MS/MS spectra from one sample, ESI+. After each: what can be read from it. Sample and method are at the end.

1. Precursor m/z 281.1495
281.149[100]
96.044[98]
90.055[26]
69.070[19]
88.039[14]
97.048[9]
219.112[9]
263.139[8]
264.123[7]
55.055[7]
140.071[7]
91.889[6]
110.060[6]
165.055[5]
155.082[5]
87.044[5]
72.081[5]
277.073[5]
Best ion formula, uncertain: C14H21N2O4+. Confidence 0.60. Observed at 84 s.
Assigned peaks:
55.055: C4H7+
69.070: C5H9+
72.081: C4H10N+
87.044: C4H7O2+
88.039: C3H6NO2+
90.055: C3H8NO2+
96.044: C5H6NO+
110.060: C6H8NO+
140.071: C7H10NO2+
155.082: C7H11N2O2+
165.055: C9H9O3+
263.139: C14H19N2O3+ (H2O lost)
264.123: C14H18NO4+ (NH3 lost)
281.149: C14H21N2O4+ precursor

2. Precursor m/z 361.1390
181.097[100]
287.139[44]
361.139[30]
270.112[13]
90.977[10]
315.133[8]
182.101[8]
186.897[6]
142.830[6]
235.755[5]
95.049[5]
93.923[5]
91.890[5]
Likely formula C18H20N2O6 ([M+H]+, ion C18H21N2O6+). Confidence 0.91. Observed at 89 s.
Assigned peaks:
95.049: C6H7O+
181.097: C9H13N2O2+
270.112: C16H16NO3+ (C2H5NO3 lost)
287.139: C16H19N2O3+ (C2H2O3 lost)
361.139: C18H21N2O6+ precursor

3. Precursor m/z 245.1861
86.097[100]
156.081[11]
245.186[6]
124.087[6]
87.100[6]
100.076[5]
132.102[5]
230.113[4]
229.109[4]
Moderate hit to Leucylleucine, NC(CC(C)C)C(=O)NC(CC(C)C)C(=O)O; C12H24N2O3 as [M+H]+. The formula is firmer than the structure. Alternative with the same formula: H-Leu-Ile-OH (CCC(C)C(NC(=O)C(N)CC(C)C)C(=O)O). Observed at 108 s.
Assigned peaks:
86.097: C5H12N+
132.102: C6H14NO2+
245.186: C12H25N2O3+ precursor

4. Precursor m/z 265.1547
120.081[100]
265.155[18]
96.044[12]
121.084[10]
Putatively Phenylalanylvaline (C14H20N2O3, [M+H]+): CC(C)C(NC(=O)C(N)Cc1ccccc1)C(=O)O. Observed at 86 s.
Assigned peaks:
120.081: C8H10N+ phenylalanine immonium
265.155: C14H21N2O3+ precursor

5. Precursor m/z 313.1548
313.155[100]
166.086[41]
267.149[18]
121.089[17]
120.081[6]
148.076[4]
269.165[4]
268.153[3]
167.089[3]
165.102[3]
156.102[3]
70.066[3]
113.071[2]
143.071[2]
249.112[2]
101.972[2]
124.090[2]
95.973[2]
Likely formula C18H20N2O3 ([M+H]+, ion C18H21N2O3+). Class: Carboxylic acids and derivatives. Confidence 0.94. Observed at 109 s.
Possible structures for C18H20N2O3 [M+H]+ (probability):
Phe-Phe, NC(Cc1ccccc1)C(=O)NC(Cc1ccccc1)C(=O)O (14%)
other (86%)
Assigned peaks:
70.066: C4H8N+
113.071: C5H9N2O+
120.081: C8H10N+
121.089: C8H11N+•
143.071: C7H11O3+
148.076: C9H10NO+
156.102: C8H14NO2+
165.102: C9H13N2O+
166.086: C9H12NO2+
267.149: C17H19N2O+ (CH2O2 lost)
269.165: C17H21N2O+ (CO2 lost)
313.155: C18H21N2O3+ precursor

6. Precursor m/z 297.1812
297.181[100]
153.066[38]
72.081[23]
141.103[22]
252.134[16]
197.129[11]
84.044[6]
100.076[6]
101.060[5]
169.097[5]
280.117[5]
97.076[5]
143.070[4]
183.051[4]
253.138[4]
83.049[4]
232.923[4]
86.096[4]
Composition C15H25N2O4+; not identified further. Confidence 0.95. Observed at 83 s.
Assigned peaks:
72.081: C4H10N+
83.049: C5H7O+
84.044: C4H6NO+
86.096: C5H12N+
97.076: C5H9N2+
100.076: C5H10NO+
101.060: C5H9O2+
141.103: C7H13N2O+
143.070: C7H11O3+
153.066: C7H9N2O2+
169.097: C8H13N2O2+
197.129: C10H17N2O2+
297.181: C15H25N2O4+ precursor

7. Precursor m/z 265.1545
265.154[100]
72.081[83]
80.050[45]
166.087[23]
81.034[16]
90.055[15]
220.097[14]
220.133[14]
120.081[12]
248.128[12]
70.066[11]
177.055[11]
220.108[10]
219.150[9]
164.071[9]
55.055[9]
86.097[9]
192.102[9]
Likely formula C14H20N2O3 ([M+H]+, ion C14H21N2O3+). Class: Carboxylic acids and derivatives. Confidence 0.84. Observed at 117 s.
Possible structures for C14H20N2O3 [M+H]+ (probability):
Valylphenylalanine, CC(C)C(N)C(=O)NC(Cc1ccccc1)C(=O)O (22%)
other (78%)
Assigned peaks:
55.055: C4H7+
70.066: C4H8N+
72.081: C4H10N+
80.050: C5H6N+
81.034: C5H5O+
86.097: C5H12N+
90.055: C3H8NO2+
120.081: C8H10N+
164.071: C9H10NO2+
166.087: C9H12NO2+ (C5H9NO lost)
177.055: C10H9O3+ (C4H12N2 lost)
192.102: C11H14NO2+ (C3H7NO lost)
219.150: C13H19N2O+ (CH2O2 lost)
220.097: C12H14NO3+ (C2H7N lost)
220.133: C13H18NO2+ (CH3NO lost)
248.128: C14H18NO3+ (NH3 lost)
265.154: C14H21N2O3+ precursor

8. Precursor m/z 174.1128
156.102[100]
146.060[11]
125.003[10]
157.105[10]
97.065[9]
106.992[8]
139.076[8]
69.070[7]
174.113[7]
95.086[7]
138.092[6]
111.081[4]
Composition C8H16NO3+; not identified further. Confidence 1.00. Observed at 77 s.
Assigned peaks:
69.070: C5H9+
95.086: C7H11+ (CH5NO3 lost)
97.065: C6H9O+ (C2H7NO2 lost)
111.081: C7H11O+ (CH5NO2 lost)
138.092: C8H12NO+ (2 H2O lost)
139.076: C8H11O2+ (H2O + NH3 lost)
156.102: C8H14NO2+ (H2O lost)
174.113: C8H16NO3+ precursor

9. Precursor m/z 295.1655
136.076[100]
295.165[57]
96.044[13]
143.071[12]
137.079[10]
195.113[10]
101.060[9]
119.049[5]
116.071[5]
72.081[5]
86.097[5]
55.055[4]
Formula C15H22N2O4, ion [M+H]+. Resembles H-Tyr-Leu-OH (CC(C)CC(NC(=O)C(N)Cc1ccc(O)cc1)C(=O)O) but not peak for peak; possibly an isomer. Could also be H-Tyr-Ile-OH (CCC(C)C(NC(=O)C(N)Cc1ccc(O)cc1)C(=O)O). Observed at 121 s.
Assigned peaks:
86.097: C5H12N+
119.049: C8H7O+
136.076: C8H10NO+
295.165: C15H23N2O4+ precursor

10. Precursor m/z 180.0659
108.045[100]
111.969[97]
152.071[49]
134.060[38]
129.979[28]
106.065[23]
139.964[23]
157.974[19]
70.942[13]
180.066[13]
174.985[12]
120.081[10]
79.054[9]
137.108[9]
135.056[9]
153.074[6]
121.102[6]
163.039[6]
Composition C9H10NO3+; not identified further. Confidence 0.98. Observed at 85 s.
Possible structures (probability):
2-[2-formyl-5-(hydroxymethyl)pyrrol-1-yl]propanoic acid, CC(C(=O)O)n1c(C=O)ccc1CO as [M+H-H2O]+ (in silico) (9%)
CC1C(=O)OCc2ccc(C=O)n21 as [M+H]+ (8%)
other (83%)
Assigned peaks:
79.054: C6H7+
106.065: C7H8N+ (C2H2O3 lost)
108.045: C6H6NO+ (C3H4O2 lost)
134.060: C8H8NO+ (CH2O2 lost)
152.071: C8H10NO2+ (CO lost)
163.039: C9H7O3+ (NH3 lost)
180.066: C9H10NO3+ precursor

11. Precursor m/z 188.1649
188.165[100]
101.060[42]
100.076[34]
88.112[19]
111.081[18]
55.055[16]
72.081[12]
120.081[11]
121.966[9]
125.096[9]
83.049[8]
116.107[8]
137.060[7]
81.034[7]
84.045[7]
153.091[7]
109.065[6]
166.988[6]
Likely formula C10H21NO2 ([M+H]+, ion C10H22NO2+). Confidence 0.92. Observed at 83 s.
Assigned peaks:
55.055: C4H7+
72.081: C4H10N+
81.034: C5H5O+
83.049: C5H7O+
84.045: C4H6NO+
88.112: C5H14N+
100.076: C5H10NO+ (C5H12O lost)
101.060: C5H9O2+ (C5H13N lost)
111.081: C7H11O+ (C3H11NO lost)
116.107: C6H14NO+ (C4H8O lost)
125.096: C8H13O+ (C2H9NO lost)
188.165: C10H22NO2+ precursor

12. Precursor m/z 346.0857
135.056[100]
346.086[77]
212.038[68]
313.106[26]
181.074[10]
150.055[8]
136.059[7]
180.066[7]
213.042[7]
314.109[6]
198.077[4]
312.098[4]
Likely formula C16H15N3O4S ([M+H]+, ion C16H16N3O4S+). Confidence 0.99. Observed at 123 s.
Possible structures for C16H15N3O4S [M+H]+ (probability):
COc1c(C(=O)O)cnc(CSc2nc3ccc(O)cc3[nH]2)c1C (in silico) (19%)
other (81%)
Assigned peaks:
135.056: C7H7N2O+
150.055: C8H8NO2+
180.066: C9H10NO3+
198.077: C9H12NO4+
212.038: C9H10NO3S+
312.098: C16H14N3O4+ (H2S lost)
313.106: C16H15N3O4+•
346.086: C16H16N3O4S+ precursor

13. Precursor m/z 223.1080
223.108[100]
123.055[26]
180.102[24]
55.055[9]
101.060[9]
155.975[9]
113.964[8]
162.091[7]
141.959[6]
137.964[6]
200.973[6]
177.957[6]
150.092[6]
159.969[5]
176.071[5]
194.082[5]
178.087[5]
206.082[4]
Composition C11H15N2O3+; not identified further. Confidence 0.95. Observed at 118 s.
Assigned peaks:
55.055: C4H7+
101.060: C5H9O2+
123.055: C6H7N2O+
150.092: C9H12NO+ (C2H3NO2 lost)
162.091: C10H12NO+ (CH3NO2 lost)
176.071: C10H10NO2+ (CH5NO lost)
178.087: C10H12NO2+ (CH3NO lost)
180.102: C10H14NO2+ (HNCO lost)
194.082: C10H12NO3+ (CH3N lost)
206.082: C11H12NO3+ (NH3 lost)
223.108: C11H15N2O3+ precursor

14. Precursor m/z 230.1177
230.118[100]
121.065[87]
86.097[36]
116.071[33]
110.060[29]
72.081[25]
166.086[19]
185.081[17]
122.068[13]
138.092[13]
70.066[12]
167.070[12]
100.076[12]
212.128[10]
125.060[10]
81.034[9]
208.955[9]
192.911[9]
Composition C14H16NO2+; not identified further. Confidence 0.99. Observed at 79 s.
Possible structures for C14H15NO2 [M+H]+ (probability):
Oc1ccc(CCNc2ccc(O)cc2)cc1 (in silico) (9%)
4-[1-(4-hydroxyanilino)ethyl]phenol, CC(Nc1ccc(O)cc1)c1ccc(O)cc1 (8%)
other (83%)
Assigned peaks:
70.066: C4H8N+
72.081: C4H10N+
81.034: C5H5O+
100.076: C5H10NO+
110.060: C6H8NO+
116.071: C5H10NO2+
121.065: C8H9O+
125.060: C7H9O2+
138.092: C8H12NO+ (C6H4O lost)
166.086: C9H12NO2+ (C5H4 lost)
230.118: C14H16NO2+ precursor

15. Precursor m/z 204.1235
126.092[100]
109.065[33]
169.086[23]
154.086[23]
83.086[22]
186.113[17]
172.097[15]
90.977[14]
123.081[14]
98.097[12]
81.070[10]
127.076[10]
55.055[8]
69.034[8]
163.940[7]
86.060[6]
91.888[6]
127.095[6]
Composition C9H18NO4+; not identified further. Confidence 0.99. Observed at 112 s.
Assigned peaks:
55.055: C4H7+
69.034: C4H5O+
81.070: C6H9+
83.086: C6H11+
86.060: C4H8NO+
98.097: C6H12N+
109.065: C7H9O+ (C2H9NO3 lost)
123.081: C8H11O+ (CH7NO3 lost)
126.092: C7H12NO+ (C2H6O3 lost)
127.076: C7H11O2+ (C2H7NO2 lost)
154.086: C8H12NO2+ (CH6O2 lost)
169.086: C9H13O3+ (H2O + NH3 lost)
172.097: C8H14NO3+ (CH4O lost)
186.113: C9H16NO3+ (H2O lost)

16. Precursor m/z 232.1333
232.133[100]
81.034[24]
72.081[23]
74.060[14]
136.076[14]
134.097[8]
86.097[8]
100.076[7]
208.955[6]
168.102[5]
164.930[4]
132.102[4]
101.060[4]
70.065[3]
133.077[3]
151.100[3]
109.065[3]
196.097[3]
Composition C14H18NO2+; not identified further. Confidence 0.98. Observed at 76 s.
Assigned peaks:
70.065: C4H8N+
72.081: C4H10N+
74.060: C3H8NO+
81.034: C5H5O+
86.097: C5H12N+
100.076: C5H10NO+
101.060: C5H9O2+
109.065: C7H9O+
132.102: C6H14NO2+
134.097: C9H12N+ (C5H6O2 lost)
136.076: C8H10NO+ (C6H8O lost)
151.100: C9H13NO+•
168.102: C9H14NO2+ (C5H4 lost)
232.133: C14H18NO2+ precursor

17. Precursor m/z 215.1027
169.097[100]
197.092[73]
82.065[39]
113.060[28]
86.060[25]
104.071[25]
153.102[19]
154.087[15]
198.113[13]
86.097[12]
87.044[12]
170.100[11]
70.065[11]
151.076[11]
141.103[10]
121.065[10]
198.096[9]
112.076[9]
Likely formula C9H14N2O4 ([M+H]+, ion C9H15N2O4+). Confidence 0.93. Observed at 100 s.
Assigned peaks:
70.065: C4H8N+
82.065: C5H8N+
86.060: C4H8NO+
86.097: C5H12N+
87.044: C4H7O2+
104.071: C4H10NO2+
112.076: C6H10NO+
113.060: C6H9O2+
121.065: C8H9O+ (CH6N2O3 lost)
141.103: C7H13N2O+ (C2H2O3 lost)
153.102: C8H13N2O+ (CH2O3 lost)
154.087: C8H12NO2+ (CH3NO2 lost)
169.097: C8H13N2O2+ (CH2O2 lost)
197.092: C9H13N2O3+ (H2O lost)

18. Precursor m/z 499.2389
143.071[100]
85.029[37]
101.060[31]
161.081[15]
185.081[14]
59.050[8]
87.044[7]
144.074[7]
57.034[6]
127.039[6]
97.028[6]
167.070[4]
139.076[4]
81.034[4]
Composition C21H39O13+; not identified further. Confidence 0.94. Observed at 118 s.
Assigned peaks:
57.034: C3H5O+
59.050: C3H7O+
81.034: C5H5O+
85.029: C4H5O2+
87.044: C4H7O2+
97.028: C5H5O2+
101.060: C5H9O2+
127.039: C6H7O3+
139.076: C8H11O2+
143.071: C7H11O3+
161.081: C7H13O4+
167.070: C9H11O3+
185.081: C9H13O4+

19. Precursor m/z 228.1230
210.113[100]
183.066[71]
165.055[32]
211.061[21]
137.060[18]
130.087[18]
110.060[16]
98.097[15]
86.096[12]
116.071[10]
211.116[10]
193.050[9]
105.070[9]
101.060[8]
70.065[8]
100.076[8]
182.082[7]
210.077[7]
Likely formula C11H17NO4 ([M+H]+, ion C11H18NO4+). Confidence 0.86. Observed at 95 s.
Assigned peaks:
70.065: C4H8N+
86.096: C5H12N+
98.097: C6H12N+
100.076: C5H10NO+
101.060: C5H9O2+
105.070: C8H9+
110.060: C6H8NO+
116.071: C5H10NO2+
130.087: C6H12NO2+ (C5H6O2 lost)
137.060: C8H9O2+ (C3H9NO2 lost)
165.055: C9H9O3+ (C2H9NO lost)
182.082: C9H12NO3+ (C2H6O lost)
183.066: C9H11O4+ (C2H7N lost)
210.113: C11H16NO3+ (H2O lost)

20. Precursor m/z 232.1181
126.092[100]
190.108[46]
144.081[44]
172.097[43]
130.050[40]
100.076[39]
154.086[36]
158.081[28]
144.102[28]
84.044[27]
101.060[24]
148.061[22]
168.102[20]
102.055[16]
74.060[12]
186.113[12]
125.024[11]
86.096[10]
Likely formula C10H17NO5 ([M+H]+, ion C10H18NO5+). Class: Carboxylic acids and derivatives. Confidence 0.92. Observed at 118 s.
Assigned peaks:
74.060: C3H8NO+
84.044: C4H6NO+
86.096: C5H12N+
100.076: C5H10NO+
101.060: C5H9O2+
102.055: C4H8NO2+
125.024: C6H5O3+
126.092: C7H12NO+
130.050: C5H8NO3+
144.102: C7H14NO2+ (C3H4O3 lost)
148.061: C5H10NO4+ (C5H8O lost)
154.086: C8H12NO2+ (C2H6O3 lost)
158.081: C7H12NO3+ (C3H6O2 lost)
168.102: C9H14NO2+ (CH2O2 + H2O lost)
172.097: C8H14NO3+ (C2H4O2 lost)
186.113: C9H16NO3+ (CH2O2 lost)
190.108: C8H16NO4+ (C2H2O lost)

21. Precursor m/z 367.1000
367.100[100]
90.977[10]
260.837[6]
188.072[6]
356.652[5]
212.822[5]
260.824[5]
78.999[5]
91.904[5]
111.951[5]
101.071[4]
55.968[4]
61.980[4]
No confident match or formula. Observed at 84 s.

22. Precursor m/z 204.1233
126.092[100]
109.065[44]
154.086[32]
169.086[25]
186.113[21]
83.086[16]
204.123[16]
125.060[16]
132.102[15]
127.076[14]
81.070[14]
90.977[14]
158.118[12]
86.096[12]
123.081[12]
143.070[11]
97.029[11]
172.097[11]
Composition C9H18NO4+; not identified further. Confidence 0.99. Observed at 75 s.
Assigned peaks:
81.070: C6H9+
83.086: C6H11+
86.096: C5H12N+
97.029: C5H5O2+
109.065: C7H9O+ (C2H9NO3 lost)
123.081: C8H11O+ (CH7NO3 lost)
125.060: C7H9O2+ (C2H9NO2 lost)
126.092: C7H12NO+ (C2H6O3 lost)
127.076: C7H11O2+ (C2H7NO2 lost)
132.102: C6H14NO2+ (C3H4O2 lost)
143.070: C7H11O3+ (C2H7NO lost)
154.086: C8H12NO2+ (CH6O2 lost)
158.118: C8H16NO2+ (CH2O2 lost)
169.086: C9H13O3+ (H2O + NH3 lost)
172.097: C8H14NO3+ (CH4O lost)
186.113: C9H16NO3+ (H2O lost)
204.123: C9H18NO4+ precursor

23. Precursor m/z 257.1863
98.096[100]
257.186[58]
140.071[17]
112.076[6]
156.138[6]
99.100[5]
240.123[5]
Likely formula C13H24N2O3 ([M+H]+, ion C13H25N2O3+). Class: Carboxylic acids and derivatives. Confidence 0.92. Observed at 118 s.
Assigned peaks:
98.096: C6H12N+
112.076: C6H10NO+
140.071: C7H10NO2+
156.138: C9H18NO+
257.186: C13H25N2O3+ precursor

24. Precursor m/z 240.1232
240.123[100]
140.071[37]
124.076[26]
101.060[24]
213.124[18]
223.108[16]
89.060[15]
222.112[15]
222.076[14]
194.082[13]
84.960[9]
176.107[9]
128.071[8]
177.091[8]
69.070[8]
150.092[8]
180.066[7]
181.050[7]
Likely formula C12H17NO4 ([M+H]+, ion C12H18NO4+). Confidence 0.84. Observed at 80 s.
Assigned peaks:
69.070: C5H9+
89.060: C4H9O2+
101.060: C5H9O2+
124.076: C7H10NO+
128.071: C6H10NO2+
140.071: C7H10NO2+
150.092: C9H12NO+ (C3H6O3 lost)
176.107: C11H14NO+ (CH2O2 + H2O lost)
177.091: C11H13O2+ (CH5NO2 lost)
180.066: C9H10NO3+ (C3H8O lost)
181.050: C9H9O4+ (C3H9N lost)
194.082: C10H12NO3+ (C2H6O lost)
222.112: C12H16NO3+ (H2O lost)
240.123: C12H18NO4+ precursor

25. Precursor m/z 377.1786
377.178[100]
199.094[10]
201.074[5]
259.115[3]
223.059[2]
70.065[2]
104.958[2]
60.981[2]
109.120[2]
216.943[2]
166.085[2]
Not annotated. Observed at 78 s.

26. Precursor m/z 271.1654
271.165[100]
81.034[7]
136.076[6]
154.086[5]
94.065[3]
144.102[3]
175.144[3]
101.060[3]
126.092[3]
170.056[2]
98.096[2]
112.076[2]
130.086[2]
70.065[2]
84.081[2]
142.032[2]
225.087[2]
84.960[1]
Best ion formula, uncertain: C13H23N2O4+. Confidence 0.80. Observed at 125 s.
Assigned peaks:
70.065: C4H8N+
81.034: C5H5O+
84.081: C5H10N+
94.065: C6H8N+
98.096: C6H12N+
101.060: C5H9O2+
112.076: C6H10NO+
126.092: C7H12NO+
130.086: C6H12NO2+
136.076: C8H10NO+
144.102: C7H14NO2+
154.086: C8H12NO2+
175.144: C8H19N2O2+ (C5H4O2 lost)
271.165: C13H23N2O4+ precursor

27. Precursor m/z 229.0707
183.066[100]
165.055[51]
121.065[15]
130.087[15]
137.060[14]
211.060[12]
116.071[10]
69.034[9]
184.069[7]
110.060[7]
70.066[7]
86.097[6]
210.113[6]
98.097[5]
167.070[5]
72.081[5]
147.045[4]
Likely formula C10H12O6 ([M+H]+, ion C10H13O6+). Confidence 0.95. Observed at 91 s.
Possible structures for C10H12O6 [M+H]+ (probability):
CC1(C(=O)O)C=C(O)C(C)(C(=O)O)C=C1O (20%)
O=C(O)C1CC2(C(=O)O)C=CC(O)C(C2)O1 (17%)
other (63%)
Assigned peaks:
69.034: C4H5O+
121.065: C8H9O+
137.060: C8H9O2+ (C2H4O4 lost)
147.045: C9H7O2+ (CH6O4 lost)
165.055: C9H9O3+ (CH2O2 + H2O lost)
167.070: C9H11O3+ (CH2O3 lost)
183.066: C9H11O4+ (CH2O2 lost)
211.060: C10H11O5+ (H2O lost)

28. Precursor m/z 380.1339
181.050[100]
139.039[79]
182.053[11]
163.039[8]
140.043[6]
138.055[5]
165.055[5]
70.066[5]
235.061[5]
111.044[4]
Likely formula C18H18O8 ([M+NH4]+, ion C18H22NO8+). Confidence 0.98. Observed at 125 s.
Assigned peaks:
111.044: C6H7O2+
139.039: C7H7O3+
163.039: C9H7O3+
165.055: C9H9O3+
181.050: C9H9O4+
235.061: C12H11O5+

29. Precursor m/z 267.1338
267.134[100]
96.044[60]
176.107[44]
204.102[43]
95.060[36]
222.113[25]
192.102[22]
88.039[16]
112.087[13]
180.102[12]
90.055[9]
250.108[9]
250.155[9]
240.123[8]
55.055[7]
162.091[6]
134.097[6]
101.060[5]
Best ion formula, uncertain: C13H19N2O4+. Confidence 0.81. Observed at 78 s.
Assigned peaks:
55.055: C4H7+
88.039: C3H6NO2+
90.055: C3H8NO2+
95.060: C5H7N2+
96.044: C5H6NO+
101.060: C5H9O2+
134.097: C9H12N+
162.091: C10H12NO+
176.107: C11H14NO+ (C2H5NO3 lost)
180.102: C10H14NO2+ (C3H5NO2 lost)
192.102: C11H14NO2+ (C2H5NO2 lost)
204.102: C12H14NO2+ (CH5NO2 lost)
222.113: C12H16NO3+ (CH3NO lost)
240.123: C12H18NO4+ (HCN lost)
250.108: C13H16NO4+ (NH3 lost)
267.134: C13H19N2O4+ precursor
